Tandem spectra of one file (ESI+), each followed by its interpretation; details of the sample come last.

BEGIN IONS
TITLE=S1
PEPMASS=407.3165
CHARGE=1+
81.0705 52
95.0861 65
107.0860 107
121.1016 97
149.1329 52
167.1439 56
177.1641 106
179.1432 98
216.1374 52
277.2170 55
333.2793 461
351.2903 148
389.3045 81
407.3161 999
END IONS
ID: Composition C25H43O4+; not identified further. Elutes at 12.3 min.
Assigned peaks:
  81.0705 C6H9+
  95.0861 C7H11+
  107.0860 C8H11+
  121.1016 C9H13+
  149.1329 C11H17+
  167.1439 C11H19O+
  177.1641 C13H21+
  179.1432 C12H19O+
  277.2170 C18H29O2+
  333.2793 C22H37O2+
  351.2903 C22H39O3+
  407.3161 precursor

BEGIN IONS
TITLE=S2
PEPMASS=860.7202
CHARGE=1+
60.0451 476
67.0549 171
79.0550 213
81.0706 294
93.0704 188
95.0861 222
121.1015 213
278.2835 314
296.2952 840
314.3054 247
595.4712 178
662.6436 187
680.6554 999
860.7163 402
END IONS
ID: Likely formula C49H97NO10 ([M+H]+, ion C49H98NO10+). Likely class: Sphingolipids. Elutes at 12.6 min.
Assigned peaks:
  60.0451 C2H6NO+
  67.0549 C5H7+
  79.0550 C6H7+
  81.0706 C6H9+
  93.0704 C7H9+
  95.0861 C7H11+
  121.1015 C9H13+
  296.2952 C19H38NO+
  314.3054 C19H40NO2+
  680.6554 C43H86NO4+
  860.7163 precursor

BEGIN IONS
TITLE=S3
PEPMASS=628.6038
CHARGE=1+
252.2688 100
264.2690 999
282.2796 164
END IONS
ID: Composition C42H78NO2+; not identified further. Elutes at 12.2 min.
Assigned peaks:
  252.2688 C17H34N+
  264.2690 C18H34N+
  282.2796 C18H36NO+

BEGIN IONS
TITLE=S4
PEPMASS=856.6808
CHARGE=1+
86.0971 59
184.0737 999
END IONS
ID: Likely formula C49H94NO8P ([M+H]+, ion C49H95NO8P+). Likely class: Glycerophospholipids. Elutes at 12.3 min.
Assigned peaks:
  86.0971 C5H12N+
  184.0737 C5H15NO4P+

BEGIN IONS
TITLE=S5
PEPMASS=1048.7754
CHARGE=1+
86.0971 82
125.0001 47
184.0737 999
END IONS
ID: Likely formula C64H106NO8P ([M+H]+, ion C64H107NO8P+). Likely class: Glycerophospholipids. Elutes at 12.6 min.
Assigned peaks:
  86.0971 C5H12N+
  125.0001 C2H6O4P+
  184.0737 C5H15NO4P+

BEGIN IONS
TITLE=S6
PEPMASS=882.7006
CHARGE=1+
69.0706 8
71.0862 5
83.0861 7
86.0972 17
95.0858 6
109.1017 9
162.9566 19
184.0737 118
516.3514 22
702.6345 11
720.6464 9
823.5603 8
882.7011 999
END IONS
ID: Level 4: C51H97NO8P+. Elutes at 12.6 min.
Assigned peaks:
  69.0706 C5H9+
  71.0862 C5H11+
  83.0861 C6H11+
  86.0972 C5H12N+
  95.0858 C7H11+
  109.1017 C8H13+
  184.0737 C5H15NO4P+
  720.6464 C45H87NO3P+
  882.7011 precursor

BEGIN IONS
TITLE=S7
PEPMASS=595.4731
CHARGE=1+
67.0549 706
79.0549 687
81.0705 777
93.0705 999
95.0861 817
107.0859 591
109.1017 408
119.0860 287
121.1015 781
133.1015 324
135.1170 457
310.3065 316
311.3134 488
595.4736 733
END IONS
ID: Composition C39H63O4+; not identified further. Likely class: Glycerolipids. Elutes at 12.5 min.
Assigned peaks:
  67.0549 C5H7+
  79.0549 C6H7+
  81.0705 C6H9+
  93.0705 C7H9+
  95.0861 C7H11+
  107.0859 C8H11+
  109.1017 C8H13+
  119.0860 C9H11+
  121.1015 C9H13+
  133.1015 C10H13+
  135.1170 C10H15+
  595.4736 precursor

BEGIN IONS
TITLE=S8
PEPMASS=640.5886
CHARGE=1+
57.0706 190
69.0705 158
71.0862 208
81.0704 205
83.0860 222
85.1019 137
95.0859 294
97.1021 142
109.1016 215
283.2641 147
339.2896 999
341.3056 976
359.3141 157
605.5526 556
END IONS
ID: DG 18:0_18:1, C39H74O5, [M+NH4]+; diacylglycerol by its class-specific fragments. Elutes at 12.6 min.
Assigned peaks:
  57.0706 C4H9+
  69.0705 C5H9+
  71.0862 C5H11+
  81.0704 C6H9+
  83.0860 C6H11+
  85.1019 C6H13+
  95.0859 C7H11+
  97.1021 C7H13+
  109.1016 C8H13+
  283.2641 C18H35O2+
  339.2896 C21H39O3+
  341.3056 C21H41O3+
  605.5526 C39H73O4+

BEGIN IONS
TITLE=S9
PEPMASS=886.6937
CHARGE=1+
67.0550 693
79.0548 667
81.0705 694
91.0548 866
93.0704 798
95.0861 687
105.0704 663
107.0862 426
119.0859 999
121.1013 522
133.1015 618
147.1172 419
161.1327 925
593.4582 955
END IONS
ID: Lipid: TG 54:11 (C57H88O6, [M+NH4]+). Elutes at 12.5 min.
Assigned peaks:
  67.0550 C5H7+
  79.0548 C6H7+
  81.0705 C6H9+
  91.0548 C7H7+
  93.0704 C7H9+
  95.0861 C7H11+
  105.0704 C8H9+
  107.0862 C8H11+
  119.0859 C9H11+
  121.1013 C9H13+
  133.1015 C10H13+
  147.1172 C11H15+
  161.1327 C12H17+
  593.4582 C39H61O4+

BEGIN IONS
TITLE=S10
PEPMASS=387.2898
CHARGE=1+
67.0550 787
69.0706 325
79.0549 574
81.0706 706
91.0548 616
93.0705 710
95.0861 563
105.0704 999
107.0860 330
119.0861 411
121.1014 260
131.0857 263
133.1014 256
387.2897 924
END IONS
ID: Composition C25H39O3+; not identified further. Elutes at 12.6 min.
Assigned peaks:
  67.0550 C5H7+
  69.0706 C5H9+
  79.0549 C6H7+
  81.0706 C6H9+
  91.0548 C7H7+
  93.0705 C7H9+
  95.0861 C7H11+
  105.0704 C8H9+
  107.0860 C8H11+
  119.0861 C9H11+
  121.1014 C9H13+
  131.0857 C10H11+
  133.1014 C10H13+
  387.2897 precursor

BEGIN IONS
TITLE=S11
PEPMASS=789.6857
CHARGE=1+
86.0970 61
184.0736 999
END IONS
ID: Lipid: SM 40:0;O2 (C45H93N2O6P, [M+H]+). Elutes at 12.4 min.
Assigned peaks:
  86.0970 C5H12N+
  184.0736 C5H15NO4P+

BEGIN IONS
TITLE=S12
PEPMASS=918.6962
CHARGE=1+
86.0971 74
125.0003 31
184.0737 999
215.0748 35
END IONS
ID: Likely formula C54H96NO8P ([M+H]+, ion C54H97NO8P+). Likely class: Glycerophospholipids. Elutes at 12.4 min.
Assigned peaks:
  86.0971 C5H12N+
  184.0737 C5H15NO4P+

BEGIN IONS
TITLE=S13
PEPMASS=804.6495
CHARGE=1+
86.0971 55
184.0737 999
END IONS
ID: Likely formula C45H90NO8P ([M+H]+, ion C45H91NO8P+). Likely class: Glycerophospholipids. Elutes at 12.2 min.
Assigned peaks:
  86.0971 C5H12N+
  184.0737 C5H15NO4P+

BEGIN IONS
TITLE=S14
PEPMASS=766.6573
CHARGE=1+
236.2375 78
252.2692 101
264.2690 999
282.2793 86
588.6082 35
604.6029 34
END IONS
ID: Likely formula C46H89NO8 ([M+H-H2O]+, ion C46H88NO7+). Elutes at 12.3 min.
Assigned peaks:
  236.2375 C16H30N+
  252.2692 C17H34N+
  264.2690 C18H34N+
  282.2793 C18H36NO+

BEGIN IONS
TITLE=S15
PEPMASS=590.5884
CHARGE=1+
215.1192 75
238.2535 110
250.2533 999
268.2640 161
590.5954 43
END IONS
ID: Composition C39H76NO2+; not identified further. Elutes at 12.3 min.
Assigned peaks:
  238.2535 C16H32N+
  250.2533 C17H32N+
  268.2640 C17H34NO+
  590.5954 precursor

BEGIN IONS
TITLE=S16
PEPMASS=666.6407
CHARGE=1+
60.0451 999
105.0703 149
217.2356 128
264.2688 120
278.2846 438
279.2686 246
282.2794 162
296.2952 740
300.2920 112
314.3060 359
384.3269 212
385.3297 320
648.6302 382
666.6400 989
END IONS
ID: Composition C42H84NO4+; not identified further. Elutes at 12.3 min.
Assigned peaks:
  60.0451 C2H6NO+
  105.0703 C8H9+
  264.2688 C18H34N+
  278.2846 C19H36N+
  279.2686 C19H35O+
  282.2794 C18H36NO+
  296.2952 C19H38NO+
  300.2920 C18H38NO2+
  314.3060 C19H40NO2+
  648.6302 C42H82NO3+
  666.6400 precursor

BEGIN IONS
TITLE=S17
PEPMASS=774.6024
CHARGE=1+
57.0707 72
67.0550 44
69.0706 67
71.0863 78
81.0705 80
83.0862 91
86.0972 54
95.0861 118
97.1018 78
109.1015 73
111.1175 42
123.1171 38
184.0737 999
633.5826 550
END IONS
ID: Composition C43H85NO8P+; not identified further. Likely class: Glycerophospholipids. Elutes at 12.2 min.
Assigned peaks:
  57.0707 C4H9+
  67.0550 C5H7+
  69.0706 C5H9+
  71.0863 C5H11+
  81.0705 C6H9+
  83.0862 C6H11+
  86.0972 C5H12N+
  95.0861 C7H11+
  97.1018 C7H13+
  109.1015 C8H13+
  111.1175 C8H15+
  184.0737 C5H15NO4P+
  633.5826 C41H77O4+

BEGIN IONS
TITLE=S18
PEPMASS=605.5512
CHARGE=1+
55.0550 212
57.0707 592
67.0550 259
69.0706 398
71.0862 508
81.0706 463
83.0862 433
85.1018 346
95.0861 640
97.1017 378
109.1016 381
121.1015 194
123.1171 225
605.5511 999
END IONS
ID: Composition C39H73O4+; not identified further. Likely class: Glycerolipids. Elutes at 12.5 min.
Assigned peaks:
  55.0550 C4H7+
  57.0707 C4H9+
  67.0550 C5H7+
  69.0706 C5H9+
  71.0862 C5H11+
  81.0706 C6H9+
  83.0862 C6H11+
  85.1018 C6H13+
  95.0861 C7H11+
  97.1017 C7H13+
  109.1016 C8H13+
  121.1015 C9H13+
  123.1171 C9H15+
  605.5511 precursor

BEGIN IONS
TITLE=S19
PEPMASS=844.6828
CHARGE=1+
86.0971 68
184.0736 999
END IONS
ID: Likely formula C48H94NO8P ([M+H]+, ion C48H95NO8P+). Likely class: Glycerophospholipids. Elutes at 12.5 min.
Assigned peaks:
  86.0971 C5H12N+
  184.0736 C5H15NO4P+

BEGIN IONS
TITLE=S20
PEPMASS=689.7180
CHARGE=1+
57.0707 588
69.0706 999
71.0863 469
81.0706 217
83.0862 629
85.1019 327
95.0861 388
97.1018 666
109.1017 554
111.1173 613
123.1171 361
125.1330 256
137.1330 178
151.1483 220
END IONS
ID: C47H93O2+ fits the precursor and fragments; [M+H]+ of C47H92O2. Structure not assigned. Elutes at 12.5 min.
Assigned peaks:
  57.0707 C4H9+
  69.0706 C5H9+
  71.0863 C5H11+
  81.0706 C6H9+
  83.0862 C6H11+
  85.1019 C6H13+
  95.0861 C7H11+
  97.1018 C7H13+
  109.1017 C8H13+
  111.1173 C8H15+
  123.1171 C9H15+
  125.1330 C9H17+
  137.1330 C10H17+
  151.1483 C11H19+

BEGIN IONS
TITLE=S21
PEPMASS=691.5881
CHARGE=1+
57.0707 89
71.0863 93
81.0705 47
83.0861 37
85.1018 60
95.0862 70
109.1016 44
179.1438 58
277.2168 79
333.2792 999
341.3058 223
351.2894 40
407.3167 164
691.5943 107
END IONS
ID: Likely formula C43H78O6 ([M+H]+, ion C43H79O6+). Elutes at 12.4 min.
Assigned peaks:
  57.0707 C4H9+
  71.0863 C5H11+
  81.0705 C6H9+
  85.1018 C6H13+
  95.0862 C7H11+
  109.1016 C8H13+
  179.1438 C12H19O+
  277.2168 C18H29O2+
  333.2792 C22H37O2+
  341.3058 C21H41O3+
  351.2894 C22H39O3+
  407.3167 C25H43O4+
  691.5943 precursor

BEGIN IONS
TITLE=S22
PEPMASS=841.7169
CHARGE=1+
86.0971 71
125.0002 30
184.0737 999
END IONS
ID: Level 3: SM 44:2;O2 | C49H97N2O6P | [M+H]+. Elutes at 12.6 min.
Assigned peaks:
  86.0971 C5H12N+
  184.0737 C5H15NO4P+

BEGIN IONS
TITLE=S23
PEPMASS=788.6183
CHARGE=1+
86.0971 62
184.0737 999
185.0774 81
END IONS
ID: [M+H]+ of PC 36:1, C44H86NO8P. Elutes at 12.2 min.
Assigned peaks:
  86.0971 C5H12N+
  184.0737 C5H15NO4P+

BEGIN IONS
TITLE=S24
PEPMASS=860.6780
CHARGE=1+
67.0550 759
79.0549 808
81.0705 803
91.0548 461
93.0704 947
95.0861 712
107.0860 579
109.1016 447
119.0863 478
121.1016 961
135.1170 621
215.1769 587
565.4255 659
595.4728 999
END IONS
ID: [M+NH4]+ of TG 52:10, C55H86O6 (rule-based lipid annotation). Elutes at 12.5 min.
Assigned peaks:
  67.0550 C5H7+
  79.0549 C6H7+
  81.0705 C6H9+
  91.0548 C7H7+
  93.0704 C7H9+
  95.0861 C7H11+
  107.0860 C8H11+
  109.1016 C8H13+
  119.0863 C9H11+
  121.1016 C9H13+
  135.1170 C10H15+
  565.4255 C37H57O4+
  595.4728 C39H63O4+

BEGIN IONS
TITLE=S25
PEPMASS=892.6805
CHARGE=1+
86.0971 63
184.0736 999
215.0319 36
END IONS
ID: Lipid: PC 44:5 (C52H94NO8P, [M+H]+). Elutes at 12.2 min.
Assigned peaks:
  86.0971 C5H12N+
  184.0736 C5H15NO4P+

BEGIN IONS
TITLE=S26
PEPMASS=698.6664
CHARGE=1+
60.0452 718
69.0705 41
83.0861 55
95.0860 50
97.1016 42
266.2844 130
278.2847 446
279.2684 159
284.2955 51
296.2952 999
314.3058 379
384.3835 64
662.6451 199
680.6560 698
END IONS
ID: Likely formula C43H87NO5 ([M+H]+, ion C43H88NO5+). Likely class: Sphingolipids. Elutes at 12.6 min.
Assigned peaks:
  60.0452 C2H6NO+
  69.0705 C5H9+
  83.0861 C6H11+
  95.0860 C7H11+
  97.1016 C7H13+
  266.2844 C18H36N+
  278.2847 C19H36N+
  279.2684 C19H35O+
  284.2955 C18H38NO+
  296.2952 C19H38NO+
  314.3058 C19H40NO2+
  384.3835 C24H50NO2+
  662.6451 C43H84NO3+
  680.6560 C43H86NO4+

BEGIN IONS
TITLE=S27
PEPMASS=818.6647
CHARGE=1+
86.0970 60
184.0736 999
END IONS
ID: Likely formula C46H92NO8P ([M+H]+, ion C46H93NO8P+). Likely class: Glycerophospholipids. Elutes at 12.6 min.
Assigned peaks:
  86.0970 C5H12N+
  184.0736 C5H15NO4P+

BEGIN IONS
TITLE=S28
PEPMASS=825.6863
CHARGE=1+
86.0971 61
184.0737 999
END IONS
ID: [M+H]+ of SM 43:3;O2, C48H93N2O6P. Elutes at 12.3 min.
Assigned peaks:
  86.0971 C5H12N+
  184.0737 C5H15NO4P+

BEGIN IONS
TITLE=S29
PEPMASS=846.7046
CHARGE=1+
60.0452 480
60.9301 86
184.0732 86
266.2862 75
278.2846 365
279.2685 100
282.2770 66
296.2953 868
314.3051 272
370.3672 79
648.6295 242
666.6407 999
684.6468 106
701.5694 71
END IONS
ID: Likely formula C48H95NO10 ([M+H]+, ion C48H96NO10+). Likely class: Sphingolipids. Elutes at 12.3 min.
Assigned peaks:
  60.0452 C2H6NO+
  266.2862 C18H36N+
  278.2846 C19H36N+
  279.2685 C19H35O+
  296.2953 C19H38NO+
  314.3051 C19H40NO2+
  648.6295 C42H82NO3+
  666.6407 C42H84NO4+
  684.6468 C46H84O3+•

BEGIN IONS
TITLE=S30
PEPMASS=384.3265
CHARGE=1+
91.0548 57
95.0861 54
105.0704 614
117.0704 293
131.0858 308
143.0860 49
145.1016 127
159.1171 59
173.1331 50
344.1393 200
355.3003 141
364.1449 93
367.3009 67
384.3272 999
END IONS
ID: Best ion formula, uncertain: C26H42NO+. Elutes at 12.4 min.
Assigned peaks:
  91.0548 C7H7+
  95.0861 C7H11+
  105.0704 C8H9+
  117.0704 C9H9+
  131.0858 C10H11+
  143.0860 C11H11+
  145.1016 C11H13+
  159.1171 C12H15+
  173.1331 C13H17+
  355.3003 C25H39O+
  367.3009 C26H39O+
  384.3272 precursor

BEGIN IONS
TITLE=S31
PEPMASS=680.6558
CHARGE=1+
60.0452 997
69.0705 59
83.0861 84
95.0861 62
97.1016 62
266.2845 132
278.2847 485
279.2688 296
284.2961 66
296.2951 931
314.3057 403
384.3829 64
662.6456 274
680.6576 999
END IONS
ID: Composition C43H86NO4+; not identified further. May be an in-source fragment of S26. Elutes at 12.6 min.
Assigned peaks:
  60.0452 C2H6NO+
  69.0705 C5H9+
  83.0861 C6H11+
  95.0861 C7H11+
  97.1016 C7H13+
  266.2845 C18H36N+
  278.2847 C19H36N+
  279.2688 C19H35O+
  284.2961 C18H38NO+
  296.2951 C19H38NO+
  314.3057 C19H40NO2+
  662.6456 C43H84NO3+
  680.6576 precursor

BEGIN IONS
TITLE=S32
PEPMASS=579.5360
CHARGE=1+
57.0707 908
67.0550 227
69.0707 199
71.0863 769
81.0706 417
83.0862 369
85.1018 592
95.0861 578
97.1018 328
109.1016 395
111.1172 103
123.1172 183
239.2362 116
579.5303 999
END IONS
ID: The ion is best explained as C37H71O4+. Elutes at 12.5 min.
Assigned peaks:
  57.0707 C4H9+
  67.0550 C5H7+
  69.0707 C5H9+
  71.0863 C5H11+
  81.0706 C6H9+
  83.0862 C6H11+
  85.1018 C6H13+
  95.0861 C7H11+
  97.1018 C7H13+
  109.1016 C8H13+
  111.1172 C8H15+
  123.1172 C9H15+
  579.5303 precursor

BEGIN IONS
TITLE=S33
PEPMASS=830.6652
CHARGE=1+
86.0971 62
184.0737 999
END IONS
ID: Composition C47H93NO8P+; not identified further. Likely class: Glycerophospholipids. Elutes at 12.2 min.
Assigned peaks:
  86.0971 C5H12N+
  184.0737 C5H15NO4P+

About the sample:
Organism: Danio rerio
Mass spectrometer: Thermo Q Exactive HF-X Orbitrap
Time: 4 weeks
Method: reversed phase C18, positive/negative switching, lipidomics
Material: muscle
Genotype: tango2 mutant
Run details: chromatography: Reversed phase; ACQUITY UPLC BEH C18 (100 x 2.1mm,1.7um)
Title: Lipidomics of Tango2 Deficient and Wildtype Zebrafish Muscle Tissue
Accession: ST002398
